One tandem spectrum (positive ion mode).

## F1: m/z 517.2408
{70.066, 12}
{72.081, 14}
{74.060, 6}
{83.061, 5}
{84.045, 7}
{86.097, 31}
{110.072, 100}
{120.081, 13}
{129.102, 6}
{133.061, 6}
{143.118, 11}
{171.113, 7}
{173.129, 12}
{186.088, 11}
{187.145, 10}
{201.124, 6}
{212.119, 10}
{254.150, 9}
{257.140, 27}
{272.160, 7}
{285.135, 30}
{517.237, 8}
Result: C24H33N6O7+; most likely C24H32N6O7 as [M+H]+. No structure assigned. Class: Polypeptides. Confidence 0.99. tR 139 s.
Chance of each structure for C24H32N6O7 [M+H]+: 0.21 CC(C)C(NC(=O)C(CC(=O)O)NC(=O)C(Cc1ccccc1)NC(=O)C(N)Cc1cnc[nH]1)C(=O)O (in silico) | 0.79 none of these
Fragment ions: 517.237 C24H33N6O7+ (precursor) | 272.160 C12H22N3O4+ | 254.150 C12H20N3O3+ | 212.119 C13H14N3+ | 201.124 C9H17N2O3+ | 187.145 C9H19N2O2+ | 186.088 C7H12N3O3+ | 173.129 C8H17N2O2+ | 171.113 C8H15N2O2+ | 143.118 C7H15N2O+ | 133.061 C4H9N2O3+ | 129.102 C6H13N2O+ | 120.081 C8H10N+ | 110.072 C5H8N3+ | 86.097 C5H12N+ | 84.045 C4H6NO+ | 83.061 C4H7N2+ | 74.060 C3H8NO+ | 72.081 C4H10N+ | 70.066 C4H8N+

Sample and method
Organism or sample type: Mus musculus
Instrument: Q Exactive
Preparation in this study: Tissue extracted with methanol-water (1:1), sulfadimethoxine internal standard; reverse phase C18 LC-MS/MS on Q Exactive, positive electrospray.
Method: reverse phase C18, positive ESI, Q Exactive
Extract: methanol-water (1:1)
Dataset: ABX 3D Mouse Plates 1-16
